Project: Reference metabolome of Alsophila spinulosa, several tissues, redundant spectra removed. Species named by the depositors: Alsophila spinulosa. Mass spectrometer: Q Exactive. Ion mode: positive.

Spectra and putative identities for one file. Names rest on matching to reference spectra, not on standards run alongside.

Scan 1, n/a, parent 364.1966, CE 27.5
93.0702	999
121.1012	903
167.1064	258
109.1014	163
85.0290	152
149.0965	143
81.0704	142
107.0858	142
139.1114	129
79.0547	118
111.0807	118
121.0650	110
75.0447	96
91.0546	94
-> [(2S,3R,4S,5S,6R)-3,4,5-trihydroxy-6-(hydroxymethyl)oxan-2-yl] (2E,6E)-8-hydroxy-2,6-dimethylocta-2,6-dienoate, C16H26O8, [M+NH4]+, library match (level 2). SMILES CC(=CCO)CCC=C(C)C(=O)OC1OC(CO)C(O)C(O)C1O A positional isomer or stereoisomer could give the same spectrum. Belongs to Prenol lipids.
Peaks: 75.0447 = C3H7O2+ | 79.0547 = C6H7+ | 81.0704 = C6H9+ | 85.0290 = C4H5O2+ | 91.0546 = C7H7+ | 93.0702 = C7H9+ | 107.0858 = C8H11+ | 111.0807 = C7H11O+ | 121.1012 = C9H13+ | 139.1114 = C9H15O+ | 149.0965 = C10H13O+ | 167.1064 = C10H15O2+

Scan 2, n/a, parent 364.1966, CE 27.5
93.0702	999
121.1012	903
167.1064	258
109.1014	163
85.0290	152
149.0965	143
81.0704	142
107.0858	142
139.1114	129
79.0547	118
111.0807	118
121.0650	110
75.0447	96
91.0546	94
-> Neutral formula C16H26O8 ([M+NH4]+); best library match [(2S,3R,4S,5S,6R)-3,4,5-trihydroxy-6-(hydroxymethyl)oxan-2-yl] (2E,6E)-8-hydroxy-2,6-dimethylocta-2,6-dienoate, SMILES C(CO)=C(C)CCC=C(C)C(=O)OC1OC(CO)C(O)C(O)C1O. Regioisomers cannot be ruled out by MS2. (Lipids and lipid-like molecules / Prenol lipids).
Peaks: 75.0447 = C3H7O2+ | 79.0547 = C6H7+ | 81.0704 = C6H9+ | 85.0290 = C4H5O2+ | 91.0546 = C7H7+ | 93.0702 = C7H9+ | 107.0858 = C8H11+ | 111.0807 = C7H11O+ | 121.1012 = C9H13+ | 139.1114 = C9H15O+ | 149.0965 = C10H13O+ | 167.1064 = C10H15O2+

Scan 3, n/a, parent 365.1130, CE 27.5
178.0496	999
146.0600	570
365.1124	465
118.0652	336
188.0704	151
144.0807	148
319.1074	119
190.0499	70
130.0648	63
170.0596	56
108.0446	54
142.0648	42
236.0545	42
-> Ion C20H17N2O5+, likely [M+H]+ of C20H16N2O5; structure open.
Peaks: 108.0446 = C6H6NO+ | 118.0652 = C8H8N+ | 130.0648 = C9H8N+ | 142.0648 = C10H8N+ | 144.0807 = C10H10N+ | 146.0600 = C9H8NO+ | 170.0596 = C11H8NO+ | 178.0496 = C9H8NO3+ | 188.0704 = C11H10NO2+ | 190.0499 = C10H8NO3+ | 319.1074 = C19H15N2O3+ (CH2O2 lost) | 365.1124 = C20H17N2O5+ precursor

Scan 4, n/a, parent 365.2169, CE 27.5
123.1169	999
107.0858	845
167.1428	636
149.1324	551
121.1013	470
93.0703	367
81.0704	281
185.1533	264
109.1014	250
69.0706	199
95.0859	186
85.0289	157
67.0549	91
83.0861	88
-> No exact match. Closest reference: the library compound, CC(O)CCC1C(COC2OC(CO)C(O)C(O)C2O)CC(O)CC1(C)C ([M+H]+ 393.2483), shifted by -28.0313 (-C2H4). Likely C17H32O8, observed as [M+H]+. The scaffold is a hypothesis.
Peaks: 67.0549 = C5H7+ | 69.0706 = C5H9+ | 81.0704 = C6H9+ | 83.0861 = C6H11+ | 85.0289 = C4H5O2+ | 93.0703 = C7H9+ | 95.0859 = C7H11+ | 107.0858 = C8H11+ | 109.1014 = C8H13+ | 121.1013 = C9H13+ | 123.1169 = C9H15+ | 149.1324 = C11H17+ | 167.1428 = C11H19O+ | 185.1533 = C11H21O2+

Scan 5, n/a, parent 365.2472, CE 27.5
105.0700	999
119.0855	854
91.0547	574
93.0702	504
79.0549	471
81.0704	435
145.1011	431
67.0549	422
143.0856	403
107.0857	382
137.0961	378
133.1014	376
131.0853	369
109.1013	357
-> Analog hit: 21,21-O-dihydroophiobolin G | CC(C)=CC=CC(C)C1CCC2(C)CC3C(C)=CC(=O)C3C(CO)=CCC12 | [M+H-H2O]+ | delta +13.9793 | +O -H2. That gives C25H33O2+. Suggests CH2 oxidized to a carbonyl. The scaffold is a hypothesis.
Peaks: 67.0549 = C5H7+ | 79.0549 = C6H7+ | 81.0704 = C6H9+ | 91.0547 = C7H7+ | 93.0702 = C7H9+ | 105.0700 = C8H9+ | 107.0857 = C8H11+ | 109.1013 = C8H13+ | 119.0855 = C9H11+ | 131.0853 = C10H11+ | 133.1014 = C10H13+ | 143.0856 = C11H11+ | 145.1011 = C11H13+

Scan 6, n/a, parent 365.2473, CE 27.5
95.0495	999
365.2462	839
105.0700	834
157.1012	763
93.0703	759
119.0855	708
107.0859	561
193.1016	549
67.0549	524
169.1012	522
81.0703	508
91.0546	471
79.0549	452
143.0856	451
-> The ion is C25H33O2+.
Peaks: 67.0549 = C5H7+ | 79.0549 = C6H7+ | 81.0703 = C6H9+ | 91.0546 = C7H7+ | 93.0703 = C7H9+ | 95.0495 = C6H7O+ | 105.0700 = C8H9+ | 107.0859 = C8H11+ | 119.0855 = C9H11+ | 143.0856 = C11H11+ | 157.1012 = C12H13+ | 169.1012 = C13H13+ | 193.1016 = C15H13+ | 365.2462 = C25H33O2+ precursor

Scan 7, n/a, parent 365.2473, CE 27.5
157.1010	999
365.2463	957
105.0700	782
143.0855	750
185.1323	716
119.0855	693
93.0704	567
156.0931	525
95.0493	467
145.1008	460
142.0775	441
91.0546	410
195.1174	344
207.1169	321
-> The ion is C25H33O2+.
Peaks: 91.0546 = C7H7+ | 93.0704 = C7H9+ | 95.0493 = C6H7O+ | 105.0700 = C8H9+ | 119.0855 = C9H11+ | 142.0775 = C11H10+• | 143.0855 = C11H11+ | 145.1008 = C11H13+ | 156.0931 = C12H12+• | 157.1010 = C12H13+ | 185.1323 = C14H17+ | 195.1174 = C15H15+ | 207.1169 = C16H15+ | 365.2463 = C25H33O2+ precursor

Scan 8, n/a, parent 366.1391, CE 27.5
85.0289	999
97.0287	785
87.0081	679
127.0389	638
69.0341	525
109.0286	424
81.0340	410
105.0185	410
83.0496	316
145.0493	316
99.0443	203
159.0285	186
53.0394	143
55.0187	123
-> The ion is C14H24NO10+.
Peaks: 53.0394 = C4H5+ | 55.0187 = C3H3O+ | 69.0341 = C4H5O+ | 81.0340 = C5H5O+ | 83.0496 = C5H7O+ | 85.0289 = C4H5O2+ | 87.0081 = C3H3O3+ | 97.0287 = C5H5O2+ | 99.0443 = C5H7O2+ | 105.0185 = C3H5O4+ | 109.0286 = C6H5O2+ | 127.0389 = C6H7O3+ | 145.0493 = C6H9O4+ | 159.0285 = C6H7O5+

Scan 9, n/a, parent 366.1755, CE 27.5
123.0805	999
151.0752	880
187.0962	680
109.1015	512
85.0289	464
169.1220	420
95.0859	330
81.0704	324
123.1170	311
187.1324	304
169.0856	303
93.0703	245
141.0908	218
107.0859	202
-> Ion C15H28NO9+, likely [M+NH4]+ of C15H24O9; structure open.
Peaks: 81.0704 = C6H9+ | 85.0289 = C4H5O2+ | 93.0703 = C7H9+ | 95.0859 = C7H11+ | 107.0859 = C8H11+ | 109.1015 = C8H13+ | 123.0805 = C8H11O+ | 123.1170 = C9H15+ | 141.0908 = C8H13O2+ | 151.0752 = C9H11O2+ | 169.0856 = C9H13O3+ | 169.1220 = C10H17O2+ | 187.0962 = C9H15O4+ | 187.1324 = C10H19O3+

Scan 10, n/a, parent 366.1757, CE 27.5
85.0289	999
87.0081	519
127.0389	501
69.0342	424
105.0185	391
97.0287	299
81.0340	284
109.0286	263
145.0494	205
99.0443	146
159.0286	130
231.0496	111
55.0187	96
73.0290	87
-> Ion C15H28NO9+, likely [M+NH4]+ of C15H24O9; structure open.
Possible structures for C15H24O9 [M+NH4]+ (probability): CCC=CCCOC1OC(COC(=O)CC(=O)O)C(O)C(O)C1O, p=43% | other, p=57%
Peaks: 55.0187 = C3H3O+ | 69.0342 = C4H5O+ | 73.0290 = C3H5O2+ | 81.0340 = C5H5O+ | 85.0289 = C4H5O2+ | 87.0081 = C3H3O3+ | 97.0287 = C5H5O2+ | 99.0443 = C5H7O2+ | 105.0185 = C3H5O4+ | 109.0286 = C6H5O2+ | 127.0389 = C6H7O3+ | 145.0494 = C6H9O4+ | 159.0286 = C6H7O5+

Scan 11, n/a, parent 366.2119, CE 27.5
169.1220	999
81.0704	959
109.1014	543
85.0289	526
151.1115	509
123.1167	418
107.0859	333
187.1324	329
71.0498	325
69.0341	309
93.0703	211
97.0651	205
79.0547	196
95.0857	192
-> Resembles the [M+NH4]+ spectrum of 2-[2-[(Z)-pent-2-enyl]-3-[3,4,5-trihydroxy-6-(hydroxymethyl)oxan-2-yl]oxycyclopentyl]acetic acid (CCC=CCC1C(CC(=O)O)CCC1OC1OC(CO)C(O)C(O)C1O, m/z 392.2279); the precursor differs by -C2H2. That gives C16H28O8 ([M+NH4]+). The formula is firmer than the structure.
Peaks: 69.0341 = C4H5O+ | 71.0498 = C4H7O+ | 79.0547 = C6H7+ | 81.0704 = C6H9+ | 85.0289 = C4H5O2+ | 93.0703 = C7H9+ | 95.0857 = C7H11+ | 97.0651 = C6H9O+ | 107.0859 = C8H11+ | 109.1014 = C8H13+ | 123.1167 = C9H15+ | 151.1115 = C10H15O+ | 169.1220 = C10H17O2+

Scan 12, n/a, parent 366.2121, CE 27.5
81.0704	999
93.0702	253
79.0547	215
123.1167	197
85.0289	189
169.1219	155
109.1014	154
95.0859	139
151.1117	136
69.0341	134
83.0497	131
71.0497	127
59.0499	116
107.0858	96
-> Ion C16H32NO8+, likely [M+NH4]+ of C16H28O8; structure open.
Peaks: 59.0499 = C3H7O+ | 69.0341 = C4H5O+ | 71.0497 = C4H7O+ | 79.0547 = C6H7+ | 81.0704 = C6H9+ | 83.0497 = C5H7O+ | 85.0289 = C4H5O2+ | 93.0702 = C7H9+ | 95.0859 = C7H11+ | 107.0858 = C8H11+ | 109.1014 = C8H13+ | 123.1167 = C9H15+ | 151.1117 = C10H15O+ | 169.1219 = C10H17O2+

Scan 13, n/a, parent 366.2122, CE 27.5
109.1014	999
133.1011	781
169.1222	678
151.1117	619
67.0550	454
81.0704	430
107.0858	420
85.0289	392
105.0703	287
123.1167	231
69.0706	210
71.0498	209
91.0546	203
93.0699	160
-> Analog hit: 2-[2-[(Z)-pent-2-enyl]-3-[3,4,5-trihydroxy-6-(hydroxymethyl)oxan-2-yl]oxycyclopentyl]acetic acid | CCC=CCC1C(CC(=O)O)CCC1OC1OC(CO)C(O)C(O)C1O | [M+NH4]+ | delta -26.0157 | -C2H2. Formula C16H28O8, [M+NH4]+. The formula is firmer than the structure.
Peaks: 67.0550 = C5H7+ | 69.0706 = C5H9+ | 71.0498 = C4H7O+ | 81.0704 = C6H9+ | 85.0289 = C4H5O2+ | 91.0546 = C7H7+ | 93.0699 = C7H9+ | 107.0858 = C8H11+ | 109.1014 = C8H13+ | 123.1167 = C9H15+ | 133.1011 = C10H13+ | 151.1117 = C10H15O+ | 169.1222 = C10H17O2+

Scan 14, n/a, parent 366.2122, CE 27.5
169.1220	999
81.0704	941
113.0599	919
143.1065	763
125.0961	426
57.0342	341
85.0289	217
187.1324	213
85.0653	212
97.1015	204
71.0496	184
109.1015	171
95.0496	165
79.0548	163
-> Ion C16H32NO8+, likely [M+NH4]+ of C16H28O8; structure open.
Peaks: 57.0342 = C3H5O+ | 71.0496 = C4H7O+ | 79.0548 = C6H7+ | 81.0704 = C6H9+ | 85.0289 = C4H5O2+ | 85.0653 = C5H9O+ | 95.0496 = C6H7O+ | 97.1015 = C7H13+ | 109.1015 = C8H13+ | 113.0599 = C6H9O2+ | 125.0961 = C8H13O+ | 143.1065 = C8H15O2+ | 169.1220 = C10H17O2+ | 187.1324 = C10H19O3+

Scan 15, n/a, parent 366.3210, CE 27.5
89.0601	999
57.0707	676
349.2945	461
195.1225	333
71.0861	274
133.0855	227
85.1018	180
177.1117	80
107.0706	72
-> Ion C19H44NO5+, likely [M+NH4]+ of C19H40O5; structure open. Likely class: Organooxygen compounds.
Possible structures for C19H40O5 [M+NH4]+ (probability): 2-[2-[2-(2-undecoxyethoxy)ethoxy]ethoxy]ethanol, CCCCCCCCCCCOCCOCCOCCOCCO, p=49% | other, p=51%
Peaks: 57.0707 = C4H9+ | 71.0861 = C5H11+ | 85.1018 = C6H13+ | 107.0706 = C4H11O3+ | 195.1225 = C8H19O5+ | 349.2945 = C19H41O5+ (NH3 lost)

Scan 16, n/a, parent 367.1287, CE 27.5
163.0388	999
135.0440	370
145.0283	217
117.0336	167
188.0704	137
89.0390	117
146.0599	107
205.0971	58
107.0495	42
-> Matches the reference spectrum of N-Caffeoyltryptophan. Formula C20H18N2O5, ion [M+H]+, structure O=C(C=Cc1ccc(O)c(O)c1)NC(Cc1c[nH]c2ccccc12)C(=O)O. Belongs to Organic acids and derivatives > Carboxylic acids and derivatives.
Peaks: 89.0390 = C7H5+ | 107.0495 = C7H7O+ | 117.0336 = C8H5O+ | 135.0440 = C8H7O2+ (*C=Cc1ccc(O)c(O)c1) | 145.0283 = C9H5O2+ | 146.0599 = C9H8NO+ | 163.0388 = C9H7O3+ caffeoyl acylium | 188.0704 = C11H10NO2+ (*C(Cc1c[nH]c2ccccc12)C(=O)O) | 205.0971 = C11H13N2O2+ (*NC(Cc1c[nH]c2ccccc12)C(=O)O)

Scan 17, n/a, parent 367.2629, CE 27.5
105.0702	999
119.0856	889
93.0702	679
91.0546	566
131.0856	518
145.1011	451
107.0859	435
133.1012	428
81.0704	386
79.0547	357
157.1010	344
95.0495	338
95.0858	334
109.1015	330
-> The ion is C25H35O2+. Likely class: Prenol lipids.
Peaks: 79.0547 = C6H7+ | 81.0704 = C6H9+ | 91.0546 = C7H7+ | 93.0702 = C7H9+ | 95.0495 = C6H7O+ | 95.0858 = C7H11+ | 105.0702 = C8H9+ | 107.0859 = C8H11+ | 109.1015 = C8H13+ | 119.0856 = C9H11+ | 131.0856 = C10H11+ | 133.1012 = C10H13+ | 145.1011 = C11H13+ | 157.1010 = C12H13+

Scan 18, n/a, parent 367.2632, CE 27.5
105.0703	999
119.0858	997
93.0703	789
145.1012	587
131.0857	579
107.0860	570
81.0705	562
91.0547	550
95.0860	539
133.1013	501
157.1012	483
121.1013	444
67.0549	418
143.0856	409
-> The ion is C25H35O2+. Likely class: Prenol lipids.
Possible structures (probability): CC(C=O)=CC=CC=C(C)C=CC=C(C)C=CC1C(C)=CC(O)CC1(C)C as [M+H]+, p=19% | CC(C=O)=CC=CC=C(C)C=CC=C(C)C=CC1(O)C(C)(C)CCCC1(C)O as [M+H-H2O]+, p=8% | other, p=73%
Peaks: 67.0549 = C5H7+ | 81.0705 = C6H9+ | 91.0547 = C7H7+ | 93.0703 = C7H9+ | 95.0860 = C7H11+ | 105.0703 = C8H9+ | 107.0860 = C8H11+ | 119.0858 = C9H11+ | 121.1013 = C9H13+ | 131.0857 = C10H11+ | 133.1013 = C10H13+ | 143.0856 = C11H11+ | 145.1012 = C11H13+ | 157.1012 = C12H13+

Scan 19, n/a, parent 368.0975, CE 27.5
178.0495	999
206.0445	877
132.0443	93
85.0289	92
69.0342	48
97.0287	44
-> The ion is C16H18NO9+.
Peaks: 69.0342 = C4H5O+ | 85.0289 = C4H5O2+ | 97.0287 = C5H5O2+ | 132.0443 = C8H6NO+ | 178.0495 = C9H8NO3+ | 206.0445 = C10H8NO4+

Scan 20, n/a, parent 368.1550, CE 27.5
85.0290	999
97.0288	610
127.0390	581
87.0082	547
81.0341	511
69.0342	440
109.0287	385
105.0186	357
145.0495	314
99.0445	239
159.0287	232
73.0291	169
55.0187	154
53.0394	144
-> Ion C14H26NO10+, likely [M+NH4]+ of C14H22O10; structure open.
Peaks: 53.0394 = C4H5+ | 55.0187 = C3H3O+ | 69.0342 = C4H5O+ | 73.0291 = C3H5O2+ | 81.0341 = C5H5O+ | 85.0290 = C4H5O2+ | 87.0082 = C3H3O3+ | 97.0288 = C5H5O2+ | 99.0445 = C5H7O2+ | 105.0186 = C3H5O4+ | 109.0287 = C6H5O2+ | 127.0390 = C6H7O3+ | 145.0495 = C6H9O4+ | 159.0287 = C6H7O5+

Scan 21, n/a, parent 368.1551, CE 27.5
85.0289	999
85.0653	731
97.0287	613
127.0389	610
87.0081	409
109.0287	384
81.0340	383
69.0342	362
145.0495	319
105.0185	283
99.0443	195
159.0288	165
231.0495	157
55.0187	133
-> Ion C14H26NO10+, likely [M+NH4]+ of C14H22O10; structure open.
Peaks: 55.0187 = C3H3O+ | 69.0342 = C4H5O+ | 81.0340 = C5H5O+ | 85.0289 = C4H5O2+ | 85.0653 = C5H9O+ | 87.0081 = C3H3O3+ | 97.0287 = C5H5O2+ | 99.0443 = C5H7O2+ | 105.0185 = C3H5O4+ | 109.0287 = C6H5O2+ | 127.0389 = C6H7O3+ | 145.0495 = C6H9O4+ | 159.0288 = C6H7O5+

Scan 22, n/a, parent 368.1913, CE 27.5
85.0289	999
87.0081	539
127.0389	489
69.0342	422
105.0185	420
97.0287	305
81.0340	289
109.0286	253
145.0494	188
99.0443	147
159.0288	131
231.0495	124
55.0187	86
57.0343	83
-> Ion C15H30NO9+, likely [M+NH4]+ of C15H26O9; structure open. Likely class: Fatty Acyls.
Possible structures for C15H26O9 [M+NH4]+ (probability): CCCCCCOC1OC(COC(=O)CC(=O)O)C(O)C(O)C1O (in silico), p=18% | other, p=82%
Peaks: 55.0187 = C3H3O+ | 57.0343 = C3H5O+ | 69.0342 = C4H5O+ | 81.0340 = C5H5O+ | 85.0289 = C4H5O2+ | 87.0081 = C3H3O3+ | 97.0287 = C5H5O2+ | 99.0443 = C5H7O2+ | 105.0185 = C3H5O4+ | 109.0286 = C6H5O2+ | 127.0389 = C6H7O3+ | 145.0494 = C6H9O4+ | 159.0288 = C6H7O5+

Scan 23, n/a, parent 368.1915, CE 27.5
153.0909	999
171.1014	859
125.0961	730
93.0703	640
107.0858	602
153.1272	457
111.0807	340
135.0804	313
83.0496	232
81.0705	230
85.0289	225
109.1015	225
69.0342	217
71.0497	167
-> Ion C15H30NO9+, likely [M+NH4]+ of C15H26O9; structure open.
Peaks: 69.0342 = C4H5O+ | 71.0497 = C4H7O+ | 81.0705 = C6H9+ | 83.0496 = C5H7O+ | 85.0289 = C4H5O2+ | 93.0703 = C7H9+ | 107.0858 = C8H11+ | 109.1015 = C8H13+ | 111.0807 = C7H11O+ | 125.0961 = C8H13O+ | 135.0804 = C9H11O+ | 153.0909 = C9H13O2+ | 153.1272 = C10H17O+ | 171.1014 = C9H15O3+

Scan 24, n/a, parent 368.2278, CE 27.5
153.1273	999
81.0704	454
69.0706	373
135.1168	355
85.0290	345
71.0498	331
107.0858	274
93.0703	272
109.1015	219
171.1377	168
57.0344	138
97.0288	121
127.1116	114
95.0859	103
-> Ion C16H34NO8+, likely [M+NH4]+ of C16H30O8; structure open.
Peaks: 57.0344 = C3H5O+ | 69.0706 = C5H9+ | 71.0498 = C4H7O+ | 81.0704 = C6H9+ | 85.0290 = C4H5O2+ | 93.0703 = C7H9+ | 95.0859 = C7H11+ | 97.0288 = C5H5O2+ | 107.0858 = C8H11+ | 109.1015 = C8H13+ | 127.1116 = C8H15O+ | 135.1168 = C10H15+ | 153.1273 = C10H17O+ | 171.1377 = C10H19O2+

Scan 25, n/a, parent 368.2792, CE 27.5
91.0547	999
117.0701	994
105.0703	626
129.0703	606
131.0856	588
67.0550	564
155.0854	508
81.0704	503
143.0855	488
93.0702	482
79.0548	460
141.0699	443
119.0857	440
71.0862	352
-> The ion is C21H38NO4+.
Peaks: 67.0550 = C5H7+ | 71.0862 = C5H11+ | 79.0548 = C6H7+ | 81.0704 = C6H9+ | 91.0547 = C7H7+ | 93.0702 = C7H9+ | 105.0703 = C8H9+ | 117.0701 = C9H9+ | 119.0857 = C9H11+ | 129.0703 = C10H9+ | 131.0856 = C10H11+ | 141.0699 = C11H9+ | 143.0855 = C11H11+ | 155.0854 = C12H11+

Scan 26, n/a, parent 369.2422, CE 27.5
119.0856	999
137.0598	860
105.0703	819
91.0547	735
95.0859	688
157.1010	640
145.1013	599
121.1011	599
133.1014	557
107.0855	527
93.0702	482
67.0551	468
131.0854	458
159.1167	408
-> The ion is C24H33O3+.
Peaks: 67.0551 = C5H7+ | 91.0547 = C7H7+ | 93.0702 = C7H9+ | 95.0859 = C7H11+ | 105.0703 = C8H9+ | 107.0855 = C8H11+ | 119.0856 = C9H11+ | 121.1011 = C9H13+ | 131.0854 = C10H11+ | 133.1014 = C10H13+ | 137.0598 = C8H9O2+ | 145.1013 = C11H13+ | 157.1010 = C12H13+ | 159.1167 = C12H15+

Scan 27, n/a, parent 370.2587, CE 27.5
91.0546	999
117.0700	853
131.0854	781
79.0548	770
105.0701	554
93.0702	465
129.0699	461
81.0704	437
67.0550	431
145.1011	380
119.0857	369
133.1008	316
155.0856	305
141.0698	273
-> Ion C20H36NO5+, likely [M+NH4]+ of C20H32O5; structure open.
Possible structures for C20H32O5 [M+NH4]+ (probability): PGI2, CCCCCC(O)C=CC1C(O)CC2OC(=CCCCC(=O)O)CC21, p=11% | Thromboxane A2, CCCCCC(O)C=CC1OC2CC(O2)C1CC=CCCCC(=O)O, p=7% | other, p=82%
Peaks: 67.0550 = C5H7+ | 79.0548 = C6H7+ | 81.0704 = C6H9+ | 91.0546 = C7H7+ | 93.0702 = C7H9+ | 105.0701 = C8H9+ | 117.0700 = C9H9+ | 119.0857 = C9H11+ | 129.0699 = C10H9+ | 131.0854 = C10H11+ | 133.1008 = C10H13+ | 141.0698 = C11H9+ | 145.1011 = C11H13+ | 155.0856 = C12H11+

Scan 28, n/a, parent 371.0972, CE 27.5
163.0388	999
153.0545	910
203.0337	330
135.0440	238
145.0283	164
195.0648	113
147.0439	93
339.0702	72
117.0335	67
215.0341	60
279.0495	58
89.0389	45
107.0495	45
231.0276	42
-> The ion is C16H19O10+.
Peaks: 89.0389 = C7H5+ | 107.0495 = C7H7O+ | 117.0335 = C8H5O+ | 135.0440 = C8H7O2+ | 145.0283 = C9H5O2+ | 147.0439 = C9H7O2+ | 153.0545 = C8H9O3+ | 163.0388 = C9H7O3+ | 195.0648 = C10H11O4+ | 203.0337 = C11H7O4+ | 279.0495 = C13H11O7+ (C3H8O3 lost) | 339.0702 = C15H15O9+ (CH4O lost)

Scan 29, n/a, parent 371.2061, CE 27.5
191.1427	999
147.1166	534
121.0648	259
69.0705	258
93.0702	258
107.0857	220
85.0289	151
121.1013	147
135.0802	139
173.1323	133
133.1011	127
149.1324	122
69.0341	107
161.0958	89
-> The ion is C19H31O7+.
Peaks: 69.0341 = C4H5O+ | 69.0705 = C5H9+ | 85.0289 = C4H5O2+ | 93.0702 = C7H9+ | 107.0857 = C8H11+ | 121.0648 = C8H9O+ | 121.1013 = C9H13+ | 133.1011 = C10H13+ | 135.0802 = C9H11O+ | 147.1166 = C11H15+ | 149.1324 = C11H17+ | 161.0958 = C11H13O+ | 173.1323 = C13H17+ | 191.1427 = C13H19O+

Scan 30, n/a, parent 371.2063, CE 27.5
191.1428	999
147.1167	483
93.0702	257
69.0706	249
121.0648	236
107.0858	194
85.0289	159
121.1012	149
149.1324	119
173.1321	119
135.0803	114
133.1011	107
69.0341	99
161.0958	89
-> The ion is C19H31O7+.
Peaks: 69.0341 = C4H5O+ | 69.0706 = C5H9+ | 85.0289 = C4H5O2+ | 93.0702 = C7H9+ | 107.0858 = C8H11+ | 121.0648 = C8H9O+ | 121.1012 = C9H13+ | 133.1011 = C10H13+ | 135.0803 = C9H11O+ | 147.1167 = C11H15+ | 149.1324 = C11H17+ | 161.0958 = C11H13O+ | 173.1321 = C13H17+ | 191.1428 = C13H19O+
